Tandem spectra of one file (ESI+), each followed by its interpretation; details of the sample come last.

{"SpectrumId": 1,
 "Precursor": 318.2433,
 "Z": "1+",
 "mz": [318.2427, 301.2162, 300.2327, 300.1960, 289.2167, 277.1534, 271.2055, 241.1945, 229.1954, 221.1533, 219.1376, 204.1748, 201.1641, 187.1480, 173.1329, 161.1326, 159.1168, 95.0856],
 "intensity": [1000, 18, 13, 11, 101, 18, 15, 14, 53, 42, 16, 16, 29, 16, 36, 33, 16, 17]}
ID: Likely formula C20H31NO2 ([M+H]+, ion C20H32NO2+). Confidence 0.79. Retention time: 5.4 min.
Annotated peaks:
- m/z 318.2427 precursor
- m/z 301.2162 C20H29O2+ (loss of NH3)
- m/z 300.2327 C20H30NO+ (loss of H2O)
- m/z 289.2167 C19H29O2+ (loss of CH3N)
- m/z 271.2055 C19H27O+ (loss of CH5NO)
- m/z 241.1945 C18H25+ (loss of C2H7NO2)
- m/z 229.1954 C17H25+ (loss of C3H7NO2)
- m/z 221.1533 C14H21O2+ (loss of C6H11N)
- m/z 219.1376 C14H19O2+ (loss of C6H13N)
- m/z 204.1748 C14H22N+
- m/z 201.1641 C15H21+
- m/z 187.1480 C14H19+
- m/z 173.1329 C13H17+
- m/z 161.1326 C12H17+
- m/z 159.1168 C12H15+
- m/z 95.0856 C7H11+

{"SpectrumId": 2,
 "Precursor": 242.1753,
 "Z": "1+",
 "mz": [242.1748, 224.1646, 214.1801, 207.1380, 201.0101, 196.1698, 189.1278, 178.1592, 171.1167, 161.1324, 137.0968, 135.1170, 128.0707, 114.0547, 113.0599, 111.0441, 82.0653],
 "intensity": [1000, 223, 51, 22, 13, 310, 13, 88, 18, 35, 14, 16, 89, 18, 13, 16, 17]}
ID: Likely formula C13H23NO3 ([M+H]+, ion C13H24NO3+). Likely class: Carboxylic acids and derivatives. Confidence 0.74. Retention time: 4.9 min.
Annotated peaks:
- m/z 242.1748 precursor
- m/z 224.1646 C13H22NO2+ (loss of H2O)
- m/z 214.1801 C12H24NO2+ (loss of CO)
- m/z 207.1380 C13H19O2+ (loss of H2O + NH3)
- m/z 196.1698 C12H22NO+ (loss of CH2O2)
- m/z 189.1278 C13H17O+ (loss of 2 H2O + NH3)
- m/z 178.1592 C12H20N+ (loss of CH2O2 + H2O)
- m/z 171.1167 C13H15+ (loss of H9NO3)
- m/z 161.1324 C12H17+ (loss of CH7NO3)
- m/z 137.0968 C9H13O+
- m/z 135.1170 C10H15+
- m/z 128.0707 C6H10NO2+
- m/z 114.0547 C5H8NO2+
- m/z 113.0599 C6H9O2+
- m/z 111.0441 C6H7O2+
- m/z 82.0653 C5H8N+

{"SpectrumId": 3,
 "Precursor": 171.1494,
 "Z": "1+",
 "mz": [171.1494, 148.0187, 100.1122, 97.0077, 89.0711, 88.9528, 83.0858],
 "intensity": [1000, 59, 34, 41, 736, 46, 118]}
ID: Likely formula C9H18N2O ([M+H]+, ion C9H19N2O+). Confidence 0.93. Retention time: 5.6 min.
Chance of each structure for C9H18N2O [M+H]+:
- 2-amino-N-cyclohexylpropanamide, CC(N)C(=O)NC1CCCCC1: 0.08
- 2-(methylamino)-N-(1-methylcyclopentyl)acetamide, CNCC(=O)NC1(C)CCCC1: 0.04
- 1-Cyclohexyl-3-ethylurea, CCNC(=O)NC1CCCCC1: 0.04
- none of these: 0.84
Annotated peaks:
- m/z 171.1494 precursor
- m/z 100.1122 C6H14N+ (loss of C3H5NO)
- m/z 89.0711 C3H9N2O+ (loss of C6H10)
- m/z 83.0858 C6H11+ (loss of C3H8N2O)

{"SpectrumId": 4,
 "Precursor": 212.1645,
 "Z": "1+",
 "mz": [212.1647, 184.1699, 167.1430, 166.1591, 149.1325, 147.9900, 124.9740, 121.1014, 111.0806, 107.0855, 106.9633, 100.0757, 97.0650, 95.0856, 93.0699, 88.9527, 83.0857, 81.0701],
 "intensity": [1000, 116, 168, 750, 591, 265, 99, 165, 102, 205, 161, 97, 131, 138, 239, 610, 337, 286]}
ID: Ion formula C12H22NO2+; adduct and structure open. Confidence 1.00. Retention time: 6.7 min.
Chance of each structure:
- azacyclotridecane-2,13-dione, O=C1CCCCCCCCCCC(=O)N1 as [M+H]+: 0.16
- 12-amino-12-oxododecanoic acid, NC(=O)CCCCCCCCCCC(=O)O as [M+H-H2O]+ (in silico): 0.09
- none of these: 0.75
Annotated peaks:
- m/z 212.1647 precursor
- m/z 184.1699 C11H22NO+ (loss of CO)
- m/z 167.1430 C11H19O+ (loss of CH3NO)
- m/z 166.1591 C11H20N+ (loss of CH2O2)
- m/z 149.1325 C11H17+ (loss of CH5NO2)
- m/z 121.1014 C9H13+ (loss of C3H9NO2)
- m/z 111.0806 C7H11O+
- m/z 107.0855 C8H11+
- m/z 100.0757 C5H10NO+
- m/z 97.0650 C6H9O+
- m/z 95.0856 C7H11+
- m/z 93.0699 C7H9+
- m/z 83.0857 C6H11+
- m/z 81.0701 C6H9+

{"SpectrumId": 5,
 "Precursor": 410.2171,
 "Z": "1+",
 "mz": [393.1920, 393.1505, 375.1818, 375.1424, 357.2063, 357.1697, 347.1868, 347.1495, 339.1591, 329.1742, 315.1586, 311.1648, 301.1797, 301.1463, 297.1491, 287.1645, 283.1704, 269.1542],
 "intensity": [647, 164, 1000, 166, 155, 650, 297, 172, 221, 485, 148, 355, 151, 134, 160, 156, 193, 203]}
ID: Likely formula C21H28O7 ([M+NH4]+, ion C21H32NO7+). Confidence 0.94. Retention time: 6.7 min.
Annotated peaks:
- m/z 393.1920 C21H29O7+ (loss of NH3)
- m/z 375.1818 C21H27O6+ (loss of H2O + NH3)
- m/z 357.1697 C21H25O5+ (loss of 2 H2O + NH3)
- m/z 347.1868 C20H27O5+ (loss of CH5NO2)
- m/z 347.1495 C19H23O6+ (loss of C2H9NO)
- m/z 339.1591 C21H23O4+ (loss of H9NO3)
- m/z 329.1742 C20H25O4+ (loss of CH7NO3)
- m/z 315.1586 C19H23O4+ (loss of C2H9NO3)
- m/z 311.1648 C20H23O3+ (loss of CH9NO4)
- m/z 301.1797 C19H25O3+
- m/z 297.1491 C19H21O3+
- m/z 287.1645 C18H23O3+
- m/z 283.1704 C19H23O2+
- m/z 269.1542 C18H21O2+

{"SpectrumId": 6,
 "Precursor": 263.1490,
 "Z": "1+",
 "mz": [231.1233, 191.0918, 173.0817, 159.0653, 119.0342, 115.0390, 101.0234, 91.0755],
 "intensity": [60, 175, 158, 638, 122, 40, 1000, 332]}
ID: Ion formula C12H23O6+; adduct and structure open. Confidence 1.00. Retention time: 6.7 min.
Annotated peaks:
- m/z 231.1233 C11H19O5+ (loss of CH4O)
- m/z 191.0918 C8H15O5+ (loss of C4H8O)
- m/z 173.0817 C8H13O4+ (loss of C4H10O2)
- m/z 159.0653 C7H11O4+
- m/z 119.0342 C4H7O4+
- m/z 115.0390 C5H7O3+
- m/z 101.0234 C4H5O3+
- m/z 91.0755 C4H11O2+

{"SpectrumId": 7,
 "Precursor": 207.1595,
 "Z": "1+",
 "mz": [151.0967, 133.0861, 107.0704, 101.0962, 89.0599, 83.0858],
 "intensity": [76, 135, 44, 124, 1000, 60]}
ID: Triethylene glycol monobutyl ether, CCCCOCCOCCOCCO; C10H22O4, [M+H]+. No standard was run. Likely class: Organooxygen compounds. Confidence 0.98. Retention time: 5.3 min.
Chance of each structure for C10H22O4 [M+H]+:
- Triethylene glycol monobutyl ether, CCCCOCCOCCOCCO: 0.98
- none of these: 0.02
Annotated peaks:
- m/z 151.0967 C6H15O4+ (*OCCOCCOCCO)
- m/z 133.0861 C6H13O3+ (*CCOCCOCCO)
- m/z 107.0704 C4H11O3+ (*OCCOCCO)
- m/z 101.0962 C6H13O+ (*CCOCCCC)
- m/z 89.0599 C4H9O2+ (*CCOCCO)
- m/z 83.0858 C6H11+

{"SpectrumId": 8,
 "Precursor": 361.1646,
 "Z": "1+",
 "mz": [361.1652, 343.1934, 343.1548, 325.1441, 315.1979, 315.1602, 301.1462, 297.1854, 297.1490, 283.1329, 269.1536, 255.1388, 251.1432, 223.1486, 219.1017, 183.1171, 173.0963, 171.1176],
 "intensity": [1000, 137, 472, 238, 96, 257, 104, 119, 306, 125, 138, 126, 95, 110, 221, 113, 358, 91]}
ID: Ion formula C20H25O6+; adduct and structure open. Confidence 1.00. Retention time: 6.7 min.
Annotated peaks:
- m/z 361.1652 precursor
- m/z 343.1548 C20H23O5+ (loss of H2O)
- m/z 325.1441 C20H21O4+ (loss of 2 H2O)
- m/z 315.1602 C19H23O4+ (loss of CH2O2)
- m/z 297.1490 C19H21O3+ (loss of CH2O2 + H2O)
- m/z 283.1329 C18H19O3+ (loss of C2H6O3)
- m/z 269.1536 C18H21O2+ (loss of C2H4O4)
- m/z 255.1388 C17H19O2+
- m/z 251.1432 C18H19O+
- m/z 223.1486 C17H19+
- m/z 219.1017 C13H15O3+
- m/z 183.1171 C14H15+
- m/z 173.0963 C12H13O+
- m/z 171.1176 C13H15+

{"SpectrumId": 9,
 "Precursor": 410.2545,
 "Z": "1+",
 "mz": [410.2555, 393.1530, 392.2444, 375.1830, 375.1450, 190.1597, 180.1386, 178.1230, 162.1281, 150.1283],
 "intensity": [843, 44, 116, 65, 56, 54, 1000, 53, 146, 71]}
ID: Tentative composition C22H36NO6+. Confidence 0.51. Retention time: 5.8 min.
Annotated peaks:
- m/z 410.2555 precursor
- m/z 392.2444 C22H34NO5+ (loss of H2O)
- m/z 190.1597 C13H20N+
- m/z 180.1386 C11H18NO+
- m/z 178.1230 C11H16NO+
- m/z 162.1281 C11H16N+
- m/z 150.1283 C10H16N+

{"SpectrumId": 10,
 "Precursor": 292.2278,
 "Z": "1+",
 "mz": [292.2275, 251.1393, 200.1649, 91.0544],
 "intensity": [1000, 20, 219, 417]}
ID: Likely formula C18H30NO2 ([M]+, ion C18H30NO2+). Likely class: Benzene and substituted derivatives. Confidence 0.90. Retention time: 5.7 min.
Chance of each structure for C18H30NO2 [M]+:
- C[N+](C)(CCCCCCCCC(=O)O)Cc1ccccc1 (in silico): 0.13
- none of these: 0.87
Annotated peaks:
- m/z 292.2275 precursor
- m/z 200.1649 C11H22NO2+ (loss of C7H8)
- m/z 91.0544 C7H7+

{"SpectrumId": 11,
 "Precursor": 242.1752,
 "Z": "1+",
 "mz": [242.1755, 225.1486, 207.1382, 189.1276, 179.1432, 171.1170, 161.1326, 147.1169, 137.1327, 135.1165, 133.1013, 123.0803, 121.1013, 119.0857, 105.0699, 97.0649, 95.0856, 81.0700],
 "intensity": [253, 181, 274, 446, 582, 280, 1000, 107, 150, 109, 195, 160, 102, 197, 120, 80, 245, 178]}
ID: Ion formula C13H24NO3+; adduct and structure open. Confidence 0.99. Retention time: 6.4 min.
Annotated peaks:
- m/z 242.1755 precursor
- m/z 225.1486 C13H21O3+ (loss of NH3)
- m/z 207.1382 C13H19O2+ (loss of H2O + NH3)
- m/z 189.1276 C13H17O+ (loss of 2 H2O + NH3)
- m/z 179.1432 C12H19O+ (loss of CH5NO2)
- m/z 171.1170 C13H15+ (loss of H9NO3)
- m/z 161.1326 C12H17+ (loss of CH7NO3)
- m/z 147.1169 C11H15+ (loss of C2H9NO3)
- m/z 137.1327 C10H17+
- m/z 135.1165 C10H15+
- m/z 133.1013 C10H13+
- m/z 123.0803 C8H11O+
- m/z 121.1013 C9H13+
- m/z 119.0857 C9H11+
- m/z 105.0699 C8H9+
- m/z 97.0649 C6H9O+
- m/z 95.0856 C7H11+
- m/z 81.0700 C6H9+

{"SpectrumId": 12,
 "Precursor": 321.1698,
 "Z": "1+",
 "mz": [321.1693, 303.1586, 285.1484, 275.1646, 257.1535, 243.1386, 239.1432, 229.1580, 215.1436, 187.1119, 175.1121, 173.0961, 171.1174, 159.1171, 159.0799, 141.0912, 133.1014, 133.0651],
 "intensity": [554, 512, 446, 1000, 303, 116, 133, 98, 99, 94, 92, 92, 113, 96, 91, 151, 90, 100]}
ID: Likely formula C18H24O5 ([M+H]+, ion C18H25O5+). Confidence 0.88. Retention time: 6.5 min.
Annotated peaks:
- m/z 321.1693 precursor
- m/z 303.1586 C18H23O4+ (loss of H2O)
- m/z 285.1484 C18H21O3+ (loss of 2 H2O)
- m/z 275.1646 C17H23O3+ (loss of CH2O2)
- m/z 257.1535 C17H21O2+ (loss of CH2O2 + H2O)
- m/z 243.1386 C16H19O2+ (loss of C2H6O3)
- m/z 239.1432 C17H19O+ (loss of CH6O4)
- m/z 229.1580 C16H21O+ (loss of C2H4O4)
- m/z 215.1436 C15H19O+
- m/z 187.1119 C13H15O+
- m/z 175.1121 C12H15O+
- m/z 173.0961 C12H13O+
- m/z 171.1174 C13H15+
- m/z 159.1171 C12H15+
- m/z 159.0799 C11H11O+
- m/z 141.0912 C8H13O2+
- m/z 133.1014 C10H13+
- m/z 133.0651 C9H9O+

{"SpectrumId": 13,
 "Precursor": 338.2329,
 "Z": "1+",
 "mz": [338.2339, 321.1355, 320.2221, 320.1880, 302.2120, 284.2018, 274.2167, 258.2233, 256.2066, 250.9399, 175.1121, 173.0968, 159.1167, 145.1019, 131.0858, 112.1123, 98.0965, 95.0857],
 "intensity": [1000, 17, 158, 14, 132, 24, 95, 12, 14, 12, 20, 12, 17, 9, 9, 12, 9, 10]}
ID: Likely formula C19H31NO4 ([M+H]+, ion C19H32NO4+). Confidence 0.70. Retention time: 4.9 min.
Annotated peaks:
- m/z 338.2339 precursor
- m/z 320.2221 C19H30NO3+ (loss of H2O)
- m/z 302.2120 C19H28NO2+ (loss of 2 H2O)
- m/z 284.2018 C19H26NO+ (loss of 3 H2O)
- m/z 274.2167 C18H28NO+ (loss of CH2O2 + H2O)
- m/z 256.2066 C18H26N+ (loss of CH6O4)
- m/z 175.1121 C12H15O+
- m/z 173.0968 C12H13O+
- m/z 159.1167 C12H15+
- m/z 145.1019 C11H13+
- m/z 131.0858 C10H11+
- m/z 112.1123 C7H14N+
- m/z 98.0965 C6H12N+
- m/z 95.0857 C7H11+

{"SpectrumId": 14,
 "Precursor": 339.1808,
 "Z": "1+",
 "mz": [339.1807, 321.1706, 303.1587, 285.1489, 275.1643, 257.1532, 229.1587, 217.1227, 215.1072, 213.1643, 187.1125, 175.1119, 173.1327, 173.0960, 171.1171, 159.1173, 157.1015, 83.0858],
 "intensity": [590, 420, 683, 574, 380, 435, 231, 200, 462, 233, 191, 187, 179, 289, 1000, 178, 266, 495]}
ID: Likely formula C18H26O6 ([M+H]+, ion C18H27O6+). Confidence 0.95. Retention time: 6.2 min.
Annotated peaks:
- m/z 339.1807 precursor
- m/z 321.1706 C18H25O5+ (loss of H2O)
- m/z 303.1587 C18H23O4+ (loss of 2 H2O)
- m/z 285.1489 C18H21O3+ (loss of 3 H2O)
- m/z 275.1643 C17H23O3+ (loss of CH2O2 + H2O)
- m/z 257.1532 C17H21O2+ (loss of CH6O4)
- m/z 229.1587 C16H21O+
- m/z 217.1227 C14H17O2+
- m/z 213.1643 C16H21+
- m/z 187.1125 C13H15O+
- m/z 175.1119 C12H15O+
- m/z 173.1327 C13H17+
- m/z 173.0960 C12H13O+
- m/z 171.1171 C13H15+
- m/z 159.1173 C12H15+
- m/z 157.1015 C12H13+
- m/z 83.0858 C6H11+

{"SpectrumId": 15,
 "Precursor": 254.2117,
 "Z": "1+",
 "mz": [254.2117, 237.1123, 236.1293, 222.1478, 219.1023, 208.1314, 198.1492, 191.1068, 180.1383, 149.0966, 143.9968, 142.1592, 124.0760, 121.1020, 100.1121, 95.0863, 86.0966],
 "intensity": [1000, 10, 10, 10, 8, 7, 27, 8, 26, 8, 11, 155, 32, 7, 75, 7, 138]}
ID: Ion formula C15H28NO2+; adduct and structure open. Confidence 0.99. Retention time: 4.8 min.
Annotated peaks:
- m/z 254.2117 precursor
- m/z 198.1492 C11H20NO2+ (loss of C4H8)
- m/z 180.1383 C11H18NO+ (loss of C4H10O)
- m/z 142.1592 C9H20N+
- m/z 124.0760 C7H10NO+
- m/z 121.1020 C9H13+
- m/z 100.1121 C6H14N+
- m/z 95.0863 C7H11+
- m/z 86.0966 C5H12N+

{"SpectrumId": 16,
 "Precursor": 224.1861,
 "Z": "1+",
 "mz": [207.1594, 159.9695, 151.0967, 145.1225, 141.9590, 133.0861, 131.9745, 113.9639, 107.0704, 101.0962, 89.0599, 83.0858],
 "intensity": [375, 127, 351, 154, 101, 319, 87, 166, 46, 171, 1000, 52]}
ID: Triethylene glycol monobutyl ether, CCCCOCCOCCOCCO; C10H22O4, [M+NH4]+. No standard was run. Likely class: Organooxygen compounds. Confidence 0.99. Retention time: 5.3 min.
Chance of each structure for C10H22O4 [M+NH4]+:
- Triethylene glycol monobutyl ether, CCCCOCCOCCOCCO: 0.99
- none of these: 0.01
Annotated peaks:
- m/z 207.1594 C10H23O4+ (loss of NH3)
- m/z 151.0967 C6H15O4+ (*OCCOCCOCCO)
- m/z 145.1225 C8H17O2+ (*CCOCCOCCCC)
- m/z 107.0704 C4H11O3+ (*OCCOCCO)
- m/z 101.0962 C6H13O+ (*CCOCCCC)
- m/z 89.0599 C4H9O2+ (*CCOCCO)
- m/z 83.0858 C6H11+

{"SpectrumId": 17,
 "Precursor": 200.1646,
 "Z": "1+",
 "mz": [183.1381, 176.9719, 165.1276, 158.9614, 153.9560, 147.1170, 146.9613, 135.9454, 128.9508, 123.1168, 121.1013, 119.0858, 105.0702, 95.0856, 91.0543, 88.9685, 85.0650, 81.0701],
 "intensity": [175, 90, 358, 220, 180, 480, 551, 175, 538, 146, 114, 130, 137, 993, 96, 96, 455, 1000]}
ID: Ion formula C11H22NO2+; adduct and structure open. Confidence 0.96. Retention time: 6.4 min.
Annotated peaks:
- m/z 183.1381 C11H19O2+ (loss of NH3)
- m/z 165.1276 C11H17O+ (loss of H2O + NH3)
- m/z 147.1170 C11H15+ (loss of 2 H2O + NH3)
- m/z 123.1168 C9H15+ (loss of C2H7NO2)
- m/z 121.1013 C9H13+ (loss of C2H9NO2)
- m/z 119.0858 C9H11+ (loss of C2H11NO2)
- m/z 105.0702 C8H9+ (loss of C3H13NO2)
- m/z 95.0856 C7H11+
- m/z 91.0543 C7H7+
- m/z 85.0650 C5H9O+
- m/z 81.0701 C6H9+

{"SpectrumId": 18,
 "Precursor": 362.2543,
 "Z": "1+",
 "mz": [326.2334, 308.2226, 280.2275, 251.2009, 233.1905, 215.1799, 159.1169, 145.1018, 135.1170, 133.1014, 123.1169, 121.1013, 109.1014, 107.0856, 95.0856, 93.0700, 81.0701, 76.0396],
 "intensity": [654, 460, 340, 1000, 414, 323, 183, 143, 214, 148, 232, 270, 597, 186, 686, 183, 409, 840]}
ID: Likely formula C18H35NO6 ([M+H]+, ion C18H36NO6+). Likely class: Carboxylic acids and derivatives. Confidence 0.99. Retention time: 5.4 min.
Chance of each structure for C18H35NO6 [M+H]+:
- O=C(O)CNC(=O)CCCCCCCC(O)C(O)CCCCCCO (in silico): 0.16
- none of these: 0.84
Annotated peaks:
- m/z 326.2334 C18H32NO4+ (loss of 2 H2O)
- m/z 308.2226 C18H30NO3+ (loss of 3 H2O)
- m/z 280.2275 C17H30NO2+ (loss of CH6O4)
- m/z 251.2009 C16H27O2+
- m/z 233.1905 C16H25O+
- m/z 215.1799 C16H23+
- m/z 159.1169 C12H15+
- m/z 145.1018 C11H13+
- m/z 135.1170 C10H15+
- m/z 133.1014 C10H13+
- m/z 123.1169 C9H15+
- m/z 121.1013 C9H13+
- m/z 109.1014 C8H13+
- m/z 107.0856 C8H11+
- m/z 95.0856 C7H11+
- m/z 93.0700 C7H9+
- m/z 81.0701 C6H9+
- m/z 76.0396 C2H6NO2+

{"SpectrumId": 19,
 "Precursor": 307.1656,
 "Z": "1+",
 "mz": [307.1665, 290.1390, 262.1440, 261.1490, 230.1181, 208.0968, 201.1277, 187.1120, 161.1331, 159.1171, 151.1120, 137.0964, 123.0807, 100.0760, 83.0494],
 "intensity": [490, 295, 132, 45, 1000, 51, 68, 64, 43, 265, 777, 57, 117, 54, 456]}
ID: Ion formula C16H23N2O4+; adduct and structure open. Confidence 0.96. Retention time: 5.8 min.
Annotated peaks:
- m/z 307.1665 precursor
- m/z 290.1390 C16H20NO4+ (loss of NH3)
- m/z 262.1440 C15H20NO3+ (loss of CH3NO)
- m/z 230.1181 C14H16NO2+ (loss of C2H7NO2)
- m/z 208.0968 C11H14NO3+ (loss of C5H9NO)
- m/z 201.1277 C14H17O+
- m/z 187.1120 C13H15O+
- m/z 161.1331 C12H17+
- m/z 159.1171 C12H15+
- m/z 151.1120 C10H15O+
- m/z 137.0964 C9H13O+
- m/z 123.0807 C8H11O+
- m/z 100.0760 C5H10NO+
- m/z 83.0494 C5H7O+

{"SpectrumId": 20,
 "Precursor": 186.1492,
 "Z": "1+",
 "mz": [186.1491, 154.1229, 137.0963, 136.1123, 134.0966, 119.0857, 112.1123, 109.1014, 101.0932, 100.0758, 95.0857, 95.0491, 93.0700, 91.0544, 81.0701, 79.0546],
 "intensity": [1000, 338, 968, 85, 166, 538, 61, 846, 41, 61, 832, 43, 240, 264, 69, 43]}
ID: Ion formula C10H20NO2+; adduct and structure open. Confidence 1.00. Retention time: 5.8 min.
Annotated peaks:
- m/z 186.1491 precursor
- m/z 154.1229 C9H16NO+ (loss of CH4O)
- m/z 137.0963 C9H13O+ (loss of CH7NO)
- m/z 136.1123 C9H14N+ (loss of CH6O2)
- m/z 134.0966 C9H12N+ (loss of CH8O2)
- m/z 119.0857 C9H11+ (loss of CH9NO2)
- m/z 112.1123 C7H14N+ (loss of C3H6O2)
- m/z 109.1014 C8H13+ (loss of C2H7NO2)
- m/z 100.0758 C5H10NO+ (loss of C5H10O)
- m/z 95.0857 C7H11+ (loss of C3H9NO2)
- m/z 95.0491 C6H7O+ (loss of C4H13NO)
- m/z 93.0700 C7H9+ (loss of C3H11NO2)
- m/z 91.0544 C7H7+ (loss of C3H13NO2)
- m/z 81.0701 C6H9+
- m/z 79.0546 C6H7+

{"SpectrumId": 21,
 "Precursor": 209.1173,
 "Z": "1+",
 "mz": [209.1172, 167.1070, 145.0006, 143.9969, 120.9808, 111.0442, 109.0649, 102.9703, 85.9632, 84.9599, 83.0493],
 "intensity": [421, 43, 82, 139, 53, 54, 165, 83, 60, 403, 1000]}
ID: Ion formula C12H17O3+; adduct and structure open. Confidence 0.97. Retention time: 6.6 min.
Annotated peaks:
- m/z 209.1172 precursor
- m/z 167.1070 C10H15O2+ (loss of C2H2O)
- m/z 111.0442 C6H7O2+ (loss of C6H10O)
- m/z 109.0649 C7H9O+
- m/z 83.0493 C5H7O+

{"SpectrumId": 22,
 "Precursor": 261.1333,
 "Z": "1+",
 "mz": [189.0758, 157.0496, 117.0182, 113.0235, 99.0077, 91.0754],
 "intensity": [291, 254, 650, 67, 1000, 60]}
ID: Ion formula C12H21O6+; adduct and structure open. Confidence 0.93. Retention time: 6.8 min.
Annotated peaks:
- m/z 189.0758 C8H13O5+ (loss of C4H8O)
- m/z 157.0496 C7H9O4+
- m/z 117.0182 C4H5O4+
- m/z 113.0235 C5H5O3+
- m/z 99.0077 C4H3O3+
- m/z 91.0754 C4H11O2+

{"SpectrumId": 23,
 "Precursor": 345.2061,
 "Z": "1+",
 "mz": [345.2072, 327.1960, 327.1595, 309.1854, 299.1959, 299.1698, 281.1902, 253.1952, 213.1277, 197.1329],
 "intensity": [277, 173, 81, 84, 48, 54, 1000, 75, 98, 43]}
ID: Ion formula C21H29O4+; adduct and structure open. Confidence 1.00. Retention time: 6.7 min.
Annotated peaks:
- m/z 345.2072 precursor
- m/z 327.1960 C21H27O3+ (loss of H2O)
- m/z 309.1854 C21H25O2+ (loss of 2 H2O)
- m/z 281.1902 C20H25O+ (loss of CH2O2 + H2O)
- m/z 253.1952 C19H25+ (loss of C2H4O4)
- m/z 213.1277 C15H17O+
- m/z 197.1329 C15H17+

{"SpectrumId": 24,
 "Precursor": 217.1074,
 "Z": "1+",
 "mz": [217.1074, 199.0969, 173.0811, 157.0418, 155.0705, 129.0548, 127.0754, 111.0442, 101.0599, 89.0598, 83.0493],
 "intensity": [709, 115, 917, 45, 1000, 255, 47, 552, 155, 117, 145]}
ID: Ion formula C10H17O5+; adduct and structure open. Confidence 0.99. Retention time: 4.6 min.
Annotated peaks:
- m/z 217.1074 precursor
- m/z 199.0969 C10H15O4+ (loss of H2O)
- m/z 173.0811 C8H13O4+ (loss of C2H4O)
- m/z 155.0705 C8H11O3+ (loss of C2H6O2)
- m/z 129.0548 C6H9O3+ (loss of C4H8O2)
- m/z 127.0754 C7H11O2+ (loss of C3H6O3)
- m/z 111.0442 C6H7O2+
- m/z 101.0599 C5H9O2+
- m/z 89.0598 C4H9O2+
- m/z 83.0493 C5H7O+

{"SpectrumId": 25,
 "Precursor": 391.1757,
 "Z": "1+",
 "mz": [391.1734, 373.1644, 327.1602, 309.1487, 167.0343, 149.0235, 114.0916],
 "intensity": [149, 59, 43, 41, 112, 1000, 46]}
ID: Likely formula C21H26O7 ([M+H]+, ion C21H27O7+). Confidence 0.80. Retention time: 6.4 min.
Annotated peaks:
- m/z 391.1734 precursor
- m/z 373.1644 C21H25O6+ (loss of H2O)
- m/z 327.1602 C20H23O4+ (loss of CH2O2 + H2O)
- m/z 309.1487 C20H21O3+ (loss of CH6O4)
- m/z 167.0343 C8H7O4+
- m/z 149.0235 C8H5O3+

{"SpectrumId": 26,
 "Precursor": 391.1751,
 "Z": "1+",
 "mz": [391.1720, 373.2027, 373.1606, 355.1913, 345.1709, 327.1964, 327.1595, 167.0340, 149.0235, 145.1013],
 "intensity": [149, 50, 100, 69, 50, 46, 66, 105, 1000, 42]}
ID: Likely formula C21H26O7 ([M+H]+, ion C21H27O7+). Confidence 0.81. Retention time: 6.9 min.
Annotated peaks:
- m/z 391.1720 precursor
- m/z 345.1709 C20H25O5+ (loss of CH2O2)
- m/z 327.1595 C20H23O4+ (loss of CH2O2 + H2O)
- m/z 167.0340 C8H7O4+
- m/z 149.0235 C8H5O3+
- m/z 145.1013 C11H13+

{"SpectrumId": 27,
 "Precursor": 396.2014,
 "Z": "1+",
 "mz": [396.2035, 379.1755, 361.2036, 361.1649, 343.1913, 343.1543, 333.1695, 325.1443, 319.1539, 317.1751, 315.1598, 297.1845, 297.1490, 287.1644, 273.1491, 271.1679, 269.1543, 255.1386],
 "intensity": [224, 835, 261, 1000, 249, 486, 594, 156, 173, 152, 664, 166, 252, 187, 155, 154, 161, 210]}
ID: Likely formula C20H26O7 ([M+NH4]+, ion C20H30NO7+). Confidence 0.92. Retention time: 6.8 min.
Annotated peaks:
- m/z 396.2035 precursor
- m/z 379.1755 C20H27O7+ (loss of NH3)
- m/z 361.1649 C20H25O6+ (loss of H2O + NH3)
- m/z 343.1543 C20H23O5+ (loss of 2 H2O + NH3)
- m/z 333.1695 C19H25O5+ (loss of CH5NO2)
- m/z 325.1443 C20H21O4+ (loss of H9NO3)
- m/z 319.1539 C18H23O5+ (loss of C2H7NO2)
- m/z 317.1751 C19H25O4+ (loss of CH5NO3)
- m/z 315.1598 C19H23O4+ (loss of CH7NO3)
- m/z 297.1490 C19H21O3+ (loss of CH9NO4)
- m/z 287.1644 C18H23O3+
- m/z 273.1491 C17H21O3+
- m/z 269.1543 C18H21O2+
- m/z 255.1386 C17H19O2+

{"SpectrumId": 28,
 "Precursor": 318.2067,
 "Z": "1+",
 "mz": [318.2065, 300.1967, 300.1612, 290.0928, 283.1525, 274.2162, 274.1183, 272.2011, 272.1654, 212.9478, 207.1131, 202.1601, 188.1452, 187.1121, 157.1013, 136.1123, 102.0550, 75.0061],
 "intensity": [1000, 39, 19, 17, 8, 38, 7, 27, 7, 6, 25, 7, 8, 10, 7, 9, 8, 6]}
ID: Ion formula C19H28NO3+; adduct and structure open. Confidence 0.99. Retention time: 4.9 min.
Annotated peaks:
- m/z 318.2065 precursor
- m/z 300.1967 C19H26NO2+ (loss of H2O)
- m/z 274.2162 C18H28NO+ (loss of CO2)
- m/z 272.2011 C18H26NO+ (loss of CH2O2)
- m/z 272.1654 C17H22NO2+ (loss of C2H6O)
- m/z 202.1601 C14H20N+
- m/z 187.1121 C13H15O+
- m/z 157.1013 C12H13+
- m/z 136.1123 C9H14N+
- m/z 102.0550 C4H8NO2+

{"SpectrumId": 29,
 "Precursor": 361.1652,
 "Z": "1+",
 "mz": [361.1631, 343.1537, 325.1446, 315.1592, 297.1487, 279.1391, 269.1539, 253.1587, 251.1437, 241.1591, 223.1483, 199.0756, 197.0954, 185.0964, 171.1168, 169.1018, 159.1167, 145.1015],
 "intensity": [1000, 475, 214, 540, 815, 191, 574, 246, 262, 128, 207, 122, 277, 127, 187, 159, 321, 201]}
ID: Likely formula C20H24O6 ([M+H]+, ion C20H25O6+). Confidence 0.92. Retention time: 6.1 min.
Chance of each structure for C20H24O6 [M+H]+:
- teucrin H-2, CC1CC(O)C23COC(=O)C2CCCC3C12CC(c1ccoc1)OC2=O: 0.15
- CC1CCC2(C)C3(C)C(=O)OC2(CC3O)C12CC(c1ccoc1)OC2=O (in silico): 0.03
- none of these: 0.82
Annotated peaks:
- m/z 361.1631 precursor
- m/z 343.1537 C20H23O5+ (loss of H2O)
- m/z 325.1446 C20H21O4+ (loss of 2 H2O)
- m/z 315.1592 C19H23O4+ (loss of CH2O2)
- m/z 297.1487 C19H21O3+ (loss of CH2O2 + H2O)
- m/z 279.1391 C19H19O2+ (loss of CH6O4)
- m/z 269.1539 C18H21O2+ (loss of C2H4O4)
- m/z 253.1587 C18H21O+
- m/z 251.1437 C18H19O+
- m/z 241.1591 C17H21O+
- m/z 223.1483 C17H19+
- m/z 199.0756 C13H11O2+
- m/z 197.0954 C14H13O+
- m/z 185.0964 C13H13O+
- m/z 171.1168 C13H15+
- m/z 169.1018 C13H13+
- m/z 159.1167 C12H15+
- m/z 145.1015 C11H13+

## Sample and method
Source given for the study: environmental samples
Mass spectrometer: Q Exactive
Extract: solid phase extraction (PPL), methanol
Material: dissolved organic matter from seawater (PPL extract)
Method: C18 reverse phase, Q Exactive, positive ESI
Study: Lab ETNP 2017 and 2018
